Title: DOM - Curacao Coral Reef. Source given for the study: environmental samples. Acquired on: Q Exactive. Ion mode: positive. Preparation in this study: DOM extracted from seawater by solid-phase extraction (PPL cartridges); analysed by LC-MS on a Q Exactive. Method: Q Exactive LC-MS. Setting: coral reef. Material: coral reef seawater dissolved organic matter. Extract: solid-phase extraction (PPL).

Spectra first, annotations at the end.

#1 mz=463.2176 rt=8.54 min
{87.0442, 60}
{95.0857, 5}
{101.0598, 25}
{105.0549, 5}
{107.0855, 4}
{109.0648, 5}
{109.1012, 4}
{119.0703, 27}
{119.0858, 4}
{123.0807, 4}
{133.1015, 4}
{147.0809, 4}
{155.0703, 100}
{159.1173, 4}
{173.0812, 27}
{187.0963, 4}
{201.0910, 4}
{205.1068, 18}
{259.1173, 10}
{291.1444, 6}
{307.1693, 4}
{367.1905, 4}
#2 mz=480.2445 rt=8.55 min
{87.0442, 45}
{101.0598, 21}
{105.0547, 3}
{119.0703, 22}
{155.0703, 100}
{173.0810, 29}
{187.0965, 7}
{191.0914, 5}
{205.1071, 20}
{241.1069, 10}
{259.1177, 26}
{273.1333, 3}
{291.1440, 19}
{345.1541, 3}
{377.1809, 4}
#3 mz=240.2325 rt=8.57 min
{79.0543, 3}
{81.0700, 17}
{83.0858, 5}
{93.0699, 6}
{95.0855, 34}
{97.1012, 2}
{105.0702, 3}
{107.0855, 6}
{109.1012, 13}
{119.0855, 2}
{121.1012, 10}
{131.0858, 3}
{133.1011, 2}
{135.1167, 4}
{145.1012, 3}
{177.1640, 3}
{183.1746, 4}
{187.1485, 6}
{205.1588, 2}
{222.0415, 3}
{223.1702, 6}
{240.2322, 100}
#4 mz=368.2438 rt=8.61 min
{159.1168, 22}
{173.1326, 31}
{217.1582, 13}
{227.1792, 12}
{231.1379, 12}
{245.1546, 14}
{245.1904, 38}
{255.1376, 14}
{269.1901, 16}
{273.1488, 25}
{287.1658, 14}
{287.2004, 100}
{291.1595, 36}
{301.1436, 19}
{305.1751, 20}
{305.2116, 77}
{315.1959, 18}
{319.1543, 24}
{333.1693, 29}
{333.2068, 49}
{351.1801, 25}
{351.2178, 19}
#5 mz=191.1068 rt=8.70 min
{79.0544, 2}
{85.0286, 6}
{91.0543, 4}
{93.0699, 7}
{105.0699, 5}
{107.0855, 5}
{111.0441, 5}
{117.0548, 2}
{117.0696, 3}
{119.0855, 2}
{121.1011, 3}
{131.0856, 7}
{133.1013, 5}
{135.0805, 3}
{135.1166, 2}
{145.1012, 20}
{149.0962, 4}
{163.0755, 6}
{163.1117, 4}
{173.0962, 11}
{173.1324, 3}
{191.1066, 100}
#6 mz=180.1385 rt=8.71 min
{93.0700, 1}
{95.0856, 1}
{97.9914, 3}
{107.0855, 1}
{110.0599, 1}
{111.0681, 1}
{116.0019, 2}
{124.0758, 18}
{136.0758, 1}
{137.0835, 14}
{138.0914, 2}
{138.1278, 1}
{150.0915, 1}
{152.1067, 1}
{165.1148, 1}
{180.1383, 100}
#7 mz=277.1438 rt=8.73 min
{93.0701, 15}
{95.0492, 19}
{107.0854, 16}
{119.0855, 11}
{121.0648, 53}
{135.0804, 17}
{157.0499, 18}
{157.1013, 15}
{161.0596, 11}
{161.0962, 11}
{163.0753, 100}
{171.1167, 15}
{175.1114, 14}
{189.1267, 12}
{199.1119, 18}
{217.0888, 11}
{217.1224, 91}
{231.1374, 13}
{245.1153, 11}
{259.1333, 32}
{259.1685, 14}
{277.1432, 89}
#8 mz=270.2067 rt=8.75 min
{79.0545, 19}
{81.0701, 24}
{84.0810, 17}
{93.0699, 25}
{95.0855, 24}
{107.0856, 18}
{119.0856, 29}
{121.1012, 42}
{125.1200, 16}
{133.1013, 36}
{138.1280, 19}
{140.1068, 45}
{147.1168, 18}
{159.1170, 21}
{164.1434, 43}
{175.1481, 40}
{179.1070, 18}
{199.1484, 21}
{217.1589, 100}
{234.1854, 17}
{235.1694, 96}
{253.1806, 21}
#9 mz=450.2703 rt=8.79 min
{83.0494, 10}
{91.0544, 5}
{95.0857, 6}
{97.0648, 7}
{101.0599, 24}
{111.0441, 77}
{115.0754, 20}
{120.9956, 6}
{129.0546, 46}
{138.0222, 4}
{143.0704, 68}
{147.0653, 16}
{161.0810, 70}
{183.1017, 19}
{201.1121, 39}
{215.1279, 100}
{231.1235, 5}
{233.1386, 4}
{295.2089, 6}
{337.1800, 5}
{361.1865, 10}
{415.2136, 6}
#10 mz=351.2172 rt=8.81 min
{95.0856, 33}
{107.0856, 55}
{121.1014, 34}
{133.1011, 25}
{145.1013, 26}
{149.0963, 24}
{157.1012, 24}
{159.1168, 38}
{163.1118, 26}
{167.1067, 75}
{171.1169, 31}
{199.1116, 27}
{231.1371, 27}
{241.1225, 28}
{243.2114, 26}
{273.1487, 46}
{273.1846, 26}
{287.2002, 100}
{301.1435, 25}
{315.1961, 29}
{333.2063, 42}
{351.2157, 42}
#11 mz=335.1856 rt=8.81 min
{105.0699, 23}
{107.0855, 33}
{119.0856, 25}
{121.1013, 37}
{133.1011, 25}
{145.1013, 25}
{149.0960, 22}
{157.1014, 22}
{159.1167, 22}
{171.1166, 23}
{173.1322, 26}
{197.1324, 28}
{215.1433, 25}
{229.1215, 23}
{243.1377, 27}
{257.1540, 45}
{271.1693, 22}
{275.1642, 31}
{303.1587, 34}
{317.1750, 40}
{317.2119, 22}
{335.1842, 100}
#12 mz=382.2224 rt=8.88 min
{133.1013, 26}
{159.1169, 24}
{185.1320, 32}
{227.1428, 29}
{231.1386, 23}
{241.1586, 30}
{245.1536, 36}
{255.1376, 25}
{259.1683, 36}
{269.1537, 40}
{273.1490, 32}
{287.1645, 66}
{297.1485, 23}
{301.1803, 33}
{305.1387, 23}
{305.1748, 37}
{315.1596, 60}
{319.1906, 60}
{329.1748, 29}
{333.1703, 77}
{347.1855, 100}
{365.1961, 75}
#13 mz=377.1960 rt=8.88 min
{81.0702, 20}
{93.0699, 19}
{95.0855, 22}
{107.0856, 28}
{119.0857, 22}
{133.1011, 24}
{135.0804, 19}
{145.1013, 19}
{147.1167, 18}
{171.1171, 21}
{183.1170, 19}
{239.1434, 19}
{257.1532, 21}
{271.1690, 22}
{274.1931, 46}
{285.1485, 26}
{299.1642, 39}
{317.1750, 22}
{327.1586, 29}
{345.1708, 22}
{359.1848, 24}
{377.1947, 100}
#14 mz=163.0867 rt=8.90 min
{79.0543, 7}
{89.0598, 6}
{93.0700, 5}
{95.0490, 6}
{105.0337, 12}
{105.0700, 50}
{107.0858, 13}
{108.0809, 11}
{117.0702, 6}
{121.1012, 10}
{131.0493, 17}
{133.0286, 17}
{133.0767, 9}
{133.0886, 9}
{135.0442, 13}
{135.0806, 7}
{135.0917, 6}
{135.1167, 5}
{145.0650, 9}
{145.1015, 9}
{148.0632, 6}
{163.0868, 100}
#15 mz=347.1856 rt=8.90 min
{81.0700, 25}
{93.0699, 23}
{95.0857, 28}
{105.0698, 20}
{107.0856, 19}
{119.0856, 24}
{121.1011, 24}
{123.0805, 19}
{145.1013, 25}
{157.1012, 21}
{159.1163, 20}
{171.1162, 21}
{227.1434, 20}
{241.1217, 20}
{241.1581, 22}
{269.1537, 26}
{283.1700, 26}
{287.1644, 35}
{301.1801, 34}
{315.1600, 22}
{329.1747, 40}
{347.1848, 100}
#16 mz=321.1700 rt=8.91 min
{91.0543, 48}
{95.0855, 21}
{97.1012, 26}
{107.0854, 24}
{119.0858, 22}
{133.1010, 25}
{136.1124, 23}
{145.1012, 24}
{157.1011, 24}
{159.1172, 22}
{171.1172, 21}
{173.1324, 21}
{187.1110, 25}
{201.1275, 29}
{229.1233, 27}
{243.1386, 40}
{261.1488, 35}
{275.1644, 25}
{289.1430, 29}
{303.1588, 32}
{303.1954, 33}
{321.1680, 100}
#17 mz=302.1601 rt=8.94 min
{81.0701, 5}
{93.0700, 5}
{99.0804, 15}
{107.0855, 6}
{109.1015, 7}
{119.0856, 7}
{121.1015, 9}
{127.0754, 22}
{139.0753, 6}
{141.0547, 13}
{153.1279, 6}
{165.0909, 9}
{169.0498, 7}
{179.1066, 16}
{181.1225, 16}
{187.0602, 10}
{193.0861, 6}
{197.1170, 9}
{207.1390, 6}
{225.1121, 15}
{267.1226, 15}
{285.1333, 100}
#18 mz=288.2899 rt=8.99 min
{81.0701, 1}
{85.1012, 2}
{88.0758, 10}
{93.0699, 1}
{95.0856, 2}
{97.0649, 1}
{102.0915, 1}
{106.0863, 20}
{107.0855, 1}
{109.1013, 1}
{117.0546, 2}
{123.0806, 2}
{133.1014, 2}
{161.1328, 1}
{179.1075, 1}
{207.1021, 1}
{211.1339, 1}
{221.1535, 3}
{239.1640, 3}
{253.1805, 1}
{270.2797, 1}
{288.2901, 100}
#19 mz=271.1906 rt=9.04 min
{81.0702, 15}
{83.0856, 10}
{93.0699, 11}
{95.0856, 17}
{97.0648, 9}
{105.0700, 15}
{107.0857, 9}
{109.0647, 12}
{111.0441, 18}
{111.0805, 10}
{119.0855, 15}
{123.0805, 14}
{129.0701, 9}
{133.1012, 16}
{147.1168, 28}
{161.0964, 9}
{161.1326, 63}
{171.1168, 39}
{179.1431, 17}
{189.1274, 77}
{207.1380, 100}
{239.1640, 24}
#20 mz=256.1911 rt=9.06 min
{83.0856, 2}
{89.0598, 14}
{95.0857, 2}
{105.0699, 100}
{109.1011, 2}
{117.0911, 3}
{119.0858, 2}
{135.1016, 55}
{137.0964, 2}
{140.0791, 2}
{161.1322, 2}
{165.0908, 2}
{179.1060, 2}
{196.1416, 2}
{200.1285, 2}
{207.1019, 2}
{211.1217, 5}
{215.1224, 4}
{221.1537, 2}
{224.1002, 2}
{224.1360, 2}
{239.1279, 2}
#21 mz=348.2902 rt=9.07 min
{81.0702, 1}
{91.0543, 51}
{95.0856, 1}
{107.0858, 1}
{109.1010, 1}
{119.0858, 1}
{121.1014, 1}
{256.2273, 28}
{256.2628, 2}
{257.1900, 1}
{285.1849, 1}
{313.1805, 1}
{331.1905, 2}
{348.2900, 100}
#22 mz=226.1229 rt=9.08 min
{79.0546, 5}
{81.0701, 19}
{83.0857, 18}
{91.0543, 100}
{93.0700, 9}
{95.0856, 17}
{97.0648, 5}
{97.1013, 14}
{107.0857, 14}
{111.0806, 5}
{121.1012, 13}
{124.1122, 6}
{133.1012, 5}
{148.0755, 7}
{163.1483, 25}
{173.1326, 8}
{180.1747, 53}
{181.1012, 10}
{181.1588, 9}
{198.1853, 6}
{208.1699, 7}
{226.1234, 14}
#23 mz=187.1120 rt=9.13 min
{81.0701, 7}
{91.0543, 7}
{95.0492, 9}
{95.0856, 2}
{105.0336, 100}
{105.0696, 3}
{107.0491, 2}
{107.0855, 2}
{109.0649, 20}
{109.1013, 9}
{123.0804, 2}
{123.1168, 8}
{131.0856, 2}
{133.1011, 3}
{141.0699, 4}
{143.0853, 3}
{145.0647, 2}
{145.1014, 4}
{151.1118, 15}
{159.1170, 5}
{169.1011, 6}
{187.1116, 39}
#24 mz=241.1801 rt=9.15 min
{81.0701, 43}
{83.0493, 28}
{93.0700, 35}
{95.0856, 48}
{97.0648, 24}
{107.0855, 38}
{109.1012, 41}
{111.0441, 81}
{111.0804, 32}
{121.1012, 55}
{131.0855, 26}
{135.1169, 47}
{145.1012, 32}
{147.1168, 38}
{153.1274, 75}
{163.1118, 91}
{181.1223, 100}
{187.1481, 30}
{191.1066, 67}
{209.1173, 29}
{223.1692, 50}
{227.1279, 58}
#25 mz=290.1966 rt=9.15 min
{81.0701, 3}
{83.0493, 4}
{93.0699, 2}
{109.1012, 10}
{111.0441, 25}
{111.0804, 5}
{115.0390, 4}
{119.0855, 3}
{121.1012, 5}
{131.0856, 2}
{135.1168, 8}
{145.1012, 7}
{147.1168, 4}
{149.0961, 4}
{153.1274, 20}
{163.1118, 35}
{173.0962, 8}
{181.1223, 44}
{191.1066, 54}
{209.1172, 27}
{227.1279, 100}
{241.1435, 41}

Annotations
1 (463.2176): C21H35O11+; most likely C21H34O11 as [M+H]+. No structure assigned. Class: Carboxylic acids and derivatives. Confidence 0.93.
Fragment ions: 87.0442 C4H7O2+; 95.0857 C7H11+; 101.0598 C5H9O2+; 105.0549 C4H9O3+; 109.0648 C7H9O+; 119.0703 C5H11O3+; 119.0858 C9H11+; 155.0703 C8H11O3+; 173.0812 C8H13O4+; 187.0963 C9H15O4+; 205.1068 C9H17O5+; 259.1173 C12H19O6+; 291.1444 C13H23O7+
2 (480.2445): C21H38NO11+; most likely C21H34O11 as [M+NH4]+. No structure assigned. Confidence 0.99.
Fragment ions: 87.0442 C4H7O2+; 101.0598 C5H9O2+; 119.0703 C5H11O3+; 155.0703 C8H11O3+; 173.0810 C8H13O4+; 187.0965 C9H15O4+; 191.0914 C8H15O5+; 205.1071 C9H17O5+; 241.1069 C12H17O5+; 259.1177 C12H19O6+; 291.1440 C13H23O7+; 377.1809 C17H29O9+
Candidates for C21H34O11 [M+NH4]+, with the chance of each: COC(=O)CC(C)OC(=O)CC(C)OC(=O)CC(C)OC(=O)CC(C)OC(=O)CC(C)O (in silico), p=18%; other, p=82%
3 (240.2325): The ion is C15H30NO+.
Fragment ions: 79.0543 C6H7+; 81.0700 C6H9+; 83.0858 C6H11+; 93.0699 C7H9+; 95.0855 C7H11+; 97.1012 C7H13+; 105.0702 C8H9+; 107.0855 C8H11+; 109.1012 C8H13+; 119.0855 C9H11+; 121.1012 C9H13+; 177.1640 C13H21+; 183.1746 C12H23O+; 240.2322 C15H30NO+ (precursor)
4 (368.2438): C20H34NO5+; most likely C20H30O5 as [M+NH4]+. No structure assigned.
Fragment ions: 159.1168 C12H15+; 173.1326 C13H17+; 217.1582 C15H21O+; 227.1792 C17H23+; 245.1904 C17H25O+; 255.1376 C17H19O2+; 269.1901 C19H25O+; 273.1488 C17H21O3+; 287.2004 C19H27O2+; 291.1595 C17H23O4+; 305.1751 C18H25O4+; 305.2116 C19H29O3+; 315.1959 C20H27O3+; 333.2068 C20H29O4+; 351.2178 C20H31O5+
5 (191.1068): The ion is C12H15O2+.
Fragment ions: 79.0544 C6H7+; 85.0286 C4H5O2+; 91.0543 C7H7+; 93.0699 C7H9+; 105.0699 C8H9+; 107.0855 C8H11+; 111.0441 C6H7O2+; 117.0696 C9H9+; 119.0855 C9H11+; 121.1011 C9H13+; 131.0856 C10H11+; 133.1013 C10H13+; 135.0805 C9H11O+; 135.1166 C10H15+; 145.1012 C11H13+; 149.0962 C10H13O+; 163.0755 C10H11O2+; 163.1117 C11H15O+; 173.0962 C12H13O+; 191.1066 C12H15O2+ (precursor)
6 (180.1385): The ion is C11H18NO+. Confidence 1.00.
Fragment ions: 110.0599 C6H8NO+; 124.0758 C7H10NO+; 136.0758 C8H10NO+; 137.0835 C8H11NO+•; 138.0914 C8H12NO+; 152.1067 C9H14NO+; 180.1383 C11H18NO+ (precursor)
7 (277.1438): The ion is C16H21O4+.
Fragment ions: 93.0701 C7H9+; 95.0492 C6H7O+; 107.0854 C8H11+; 119.0855 C9H11+; 121.0648 C8H9O+; 135.0804 C9H11O+; 157.0499 C7H9O4+; 157.1013 C12H13+; 161.0596 C10H9O2+; 161.0962 C11H13O+; 163.0753 C10H11O2+; 171.1167 C13H15+; 175.1114 C12H15O+; 189.1267 C13H17O+; 199.1119 C14H15O+; 217.1224 C14H17O2+; 231.1374 C15H19O2+; 259.1333 C16H19O3+; 277.1432 C16H21O4+ (precursor)
8 (270.2067): The ion is C15H28NO3+. Confidence 1.00.
Fragment ions: 79.0545 C6H7+; 81.0701 C6H9+; 93.0699 C7H9+; 95.0855 C7H11+; 107.0856 C8H11+; 119.0856 C9H11+; 121.1012 C9H13+; 133.1013 C10H13+; 147.1168 C11H15+; 159.1170 C12H15+; 164.1434 C11H18N+; 175.1481 C13H19+; 199.1484 C15H19+; 217.1589 C15H21O+; 234.1854 C15H24NO+; 235.1694 C15H23O2+; 253.1806 C15H25O3+
9 (450.2703): C21H40NO9+; most likely C21H36O9 as [M+NH4]+. No structure assigned.
Fragment ions: 83.0494 C5H7O+; 91.0544 C7H7+; 95.0857 C7H11+; 97.0648 C6H9O+; 101.0599 C5H9O2+; 111.0441 C6H7O2+; 115.0754 C6H11O2+; 129.0546 C6H9O3+; 143.0704 C7H11O3+; 147.0653 C6H11O4+; 161.0810 C7H13O4+; 183.1017 C10H15O3+; 201.1121 C10H17O4+; 215.1279 C11H19O4+; 231.1235 C11H19O5+; 233.1386 C11H21O5+; 361.1865 C17H29O8+
10 (351.2172): The ion is C20H31O5+. Confidence 1.00.
Fragment ions: 95.0856 C7H11+; 107.0856 C8H11+; 121.1014 C9H13+; 133.1011 C10H13+; 145.1013 C11H13+; 149.0963 C10H13O+; 157.1012 C12H13+; 159.1168 C12H15+; 163.1118 C11H15O+; 167.1067 C10H15O2+; 171.1169 C13H15+; 231.1371 C15H19O2+; 243.2114 C18H27+; 273.1487 C17H21O3+; 273.1846 C18H25O2+; 287.2002 C19H27O2+; 315.1961 C20H27O3+; 333.2063 C20H29O4+; 351.2157 C20H31O5+ (precursor)
11 (335.1856): The ion is C19H27O5+.
Fragment ions: 105.0699 C8H9+; 107.0855 C8H11+; 119.0856 C9H11+; 121.1013 C9H13+; 133.1011 C10H13+; 145.1013 C11H13+; 149.0960 C10H13O+; 157.1014 C12H13+; 159.1167 C12H15+; 171.1166 C13H15+; 173.1322 C13H17+; 197.1324 C15H17+; 215.1433 C15H19O+; 229.1215 C15H17O2+; 243.1377 C16H19O2+; 257.1540 C17H21O2+; 271.1693 C18H23O2+; 275.1642 C17H23O3+; 303.1587 C18H23O4+; 317.1750 C19H25O4+; 335.1842 C19H27O5+ (precursor)
12 (382.2224): C20H32NO6+; most likely C20H28O6 as [M+NH4]+. No structure assigned. Confidence 0.95.
Fragment ions: 133.1013 C10H13+; 159.1169 C12H15+; 185.1320 C14H17+; 231.1386 C15H19O2+; 241.1586 C17H21O+; 245.1536 C16H21O2+; 255.1376 C17H19O2+; 259.1683 C17H23O2+; 269.1537 C18H21O2+; 273.1490 C17H21O3+; 287.1645 C18H23O3+; 297.1485 C19H21O3+; 301.1803 C19H25O3+; 305.1387 C17H21O5+; 305.1748 C18H25O4+; 315.1596 C19H23O4+; 319.1906 C19H27O4+; 329.1748 C20H25O4+; 333.1703 C19H25O5+; 347.1855 C20H27O5+; 365.1961 C20H29O6+
13 (377.1960): The ion is C21H29O6+.
Fragment ions: 81.0702 C6H9+; 93.0699 C7H9+; 95.0855 C7H11+; 107.0856 C8H11+; 119.0857 C9H11+; 133.1011 C10H13+; 135.0804 C9H11O+; 145.1013 C11H13+; 147.1167 C11H15+; 171.1171 C13H15+; 183.1170 C14H15+; 239.1434 C17H19O+; 257.1532 C17H21O2+; 271.1690 C18H23O2+; 274.1931 C18H26O2+•; 285.1485 C18H21O3+; 299.1642 C19H23O3+; 317.1750 C19H25O4+; 327.1586 C20H23O4+; 345.1708 C20H25O5+; 359.1848 C21H27O5+; 377.1947 C21H29O6+ (precursor)
14 (163.0867): The ion is C9H11N2O+.
Fragment ions: 79.0543 C6H7+; 93.0700 C7H9+; 95.0490 C6H7O+; 105.0337 C7H5O+; 105.0700 C8H9+; 107.0858 C8H11+; 108.0809 C7H10N+; 133.0767 C8H9N2+; 135.0917 C8H11N2+; 148.0632 C8H8N2O+•; 163.0868 C9H11N2O+ (precursor)
15 (347.1856): The ion is C20H27O5+.
Fragment ions: 81.0700 C6H9+; 93.0699 C7H9+; 95.0857 C7H11+; 105.0698 C8H9+; 107.0856 C8H11+; 119.0856 C9H11+; 121.1011 C9H13+; 123.0805 C8H11O+; 145.1013 C11H13+; 157.1012 C12H13+; 159.1163 C12H15+; 171.1162 C13H15+; 227.1434 C16H19O+; 241.1217 C16H17O2+; 241.1581 C17H21O+; 269.1537 C18H21O2+; 283.1700 C19H23O2+; 287.1644 C18H23O3+; 301.1801 C19H25O3+; 315.1600 C19H23O4+; 329.1747 C20H25O4+; 347.1848 C20H27O5+ (precursor)
16 (321.1700): C18H25O5+; most likely C18H24O5 as [M+H]+. No structure assigned.
Fragment ions: 91.0543 C7H7+; 95.0855 C7H11+; 97.1012 C7H13+; 107.0854 C8H11+; 119.0858 C9H11+; 133.1010 C10H13+; 145.1012 C11H13+; 157.1011 C12H13+; 159.1172 C12H15+; 171.1172 C13H15+; 173.1324 C13H17+; 187.1110 C13H15O+; 201.1275 C14H17O+; 229.1233 C15H17O2+; 243.1386 C16H19O2+; 261.1488 C16H21O3+; 275.1644 C17H23O3+; 289.1430 C17H21O4+; 303.1588 C18H23O4+; 321.1680 C18H25O5+ (precursor)
Candidates for C18H26O6 [M+H-H2O]+, with the chance of each: COC1OC(=O)CC2C3(C)CCCC(C)(C(C)=O)C3C(O)C3OC132, p=19%; other, p=81%
17 (302.1601): C14H24NO6+; most likely C14H20O6 as [M+NH4]+. No structure assigned.
Fragment ions: 81.0701 C6H9+; 93.0700 C7H9+; 99.0804 C6H11O+; 107.0855 C8H11+; 109.1015 C8H13+; 119.0856 C9H11+; 121.1015 C9H13+; 127.0754 C7H11O2+; 139.0753 C8H11O2+; 141.0547 C7H9O3+; 153.1279 C10H17O+; 165.0909 C10H13O2+; 169.0498 C8H9O4+; 179.1066 C11H15O2+; 181.1225 C11H17O2+; 187.0602 C8H11O5+; 193.0861 C11H13O3+; 197.1170 C11H17O3+; 207.1390 C13H19O2+; 225.1121 C12H17O4+; 267.1226 C14H19O5+; 285.1333 C14H21O6+
18 (288.2899): The ion is C17H38NO2+. Confidence 0.97.
Fragment ions: 81.0701 C6H9+; 85.1012 C6H13+; 88.0758 C4H10NO+; 93.0699 C7H9+; 95.0856 C7H11+; 97.0649 C6H9O+; 102.0915 C5H12NO+; 106.0863 C4H12NO2+; 107.0855 C8H11+; 109.1013 C8H13+; 270.2797 C17H36NO+; 288.2901 C17H38NO2+ (precursor)
Candidates for C17H34O2 [M+NH4]+, with the chance of each: Methyl hexadecanoate, CCCCCCCCCCCCCCCC(=O)OC, p=24%; FA 17:0, CCCCCCCCCCCCCCCCC(=O)O, p=16%; other, p=60%
19 (271.1906): C15H27O4+; most likely C15H26O4 as [M+H]+. No structure assigned.
Fragment ions: 81.0702 C6H9+; 83.0856 C6H11+; 93.0699 C7H9+; 95.0856 C7H11+; 97.0648 C6H9O+; 105.0700 C8H9+; 107.0857 C8H11+; 109.0647 C7H9O+; 111.0441 C6H7O2+; 111.0805 C7H11O+; 119.0855 C9H11+; 123.0805 C8H11O+; 129.0701 C10H9+; 133.1012 C10H13+; 147.1168 C11H15+; 161.1326 C12H17+; 171.1168 C13H15+; 179.1431 C12H19O+; 189.1274 C13H17O+; 207.1380 C13H19O2+; 239.1640 C14H23O3+
20 (256.1911): C14H26NO3+; most likely C14H22O3 as [M+NH4]+. No structure assigned.
Fragment ions: 105.0699 C8H9+; 135.1016 C6H15O3+
Candidates for C14H22O3 [M+NH4]+, with the chance of each: CCOCCOCCOC(C)c1ccccc1 (in silico), p=15%; other, p=85%
21 (348.2902): The ion is C22H38NO2+. Confidence 1.00.
Fragment ions: 91.0543 C7H7+; 256.2273 C15H30NO2+; 348.2900 C22H38NO2+ (precursor)
22 (226.1229): The ion is C15H16NO+.
Fragment ions: 79.0546 C6H7+; 81.0701 C6H9+; 83.0857 C6H11+; 91.0543 C7H7+; 93.0700 C7H9+; 95.0856 C7H11+; 97.0648 C6H9O+; 107.0857 C8H11+; 111.0806 C7H11O+; 121.1012 C9H13+; 133.1012 C10H13+; 148.0755 C9H10NO+; 181.1012 C14H13+; 226.1234 C15H16NO+ (precursor)
23 (187.1120): The ion is C13H15O+. Confidence 1.00.
Fragment ions: 81.0701 C6H9+; 91.0543 C7H7+; 95.0492 C6H7O+; 105.0336 C7H5O+; 109.0649 C7H9O+; 141.0699 C11H9+; 159.1170 C12H15+; 169.1011 C13H13+; 187.1116 C13H15O+ (precursor)
24 (241.1801): The ion is C14H25O3+.
Fragment ions: 81.0701 C6H9+; 83.0493 C5H7O+; 93.0700 C7H9+; 95.0856 C7H11+; 97.0648 C6H9O+; 107.0855 C8H11+; 109.1012 C8H13+; 111.0441 C6H7O2+; 111.0804 C7H11O+; 121.1012 C9H13+; 131.0855 C10H11+; 135.1169 C10H15+; 145.1012 C11H13+; 147.1168 C11H15+; 153.1274 C10H17O+; 163.1118 C11H15O+; 181.1223 C11H17O2+; 187.1481 C14H19+; 223.1692 C14H23O2+
25 (290.1966): Level 3: related to the [M+NH4]+ ion of 4-Oxododecanedioic acid, O=C(O)CCCCCCCC(=O)CCC(=O)O, with +C2H4 (+28.0313 Da). 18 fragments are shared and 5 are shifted. Likely C14H24O5, observed as [M+NH4]+. The formula is firmer than the structure.
Fragment ions: 83.0493 C5H7O+; 93.0699 C7H9+; 109.1012 C8H13+; 111.0441 C6H7O2+; 111.0804 C7H11O+; 119.0855 C9H11+; 121.1012 C9H13+; 135.1168 C10H15+; 145.1012 C11H13+; 147.1168 C11H15+; 149.0961 C10H13O+; 153.1274 C10H17O+; 163.1118 C11H15O+; 173.0962 C12H13O+; 181.1223 C11H17O2+; 191.1066 C12H15O2+; 209.1172 C12H17O3+; 227.1279 C12H19O4+
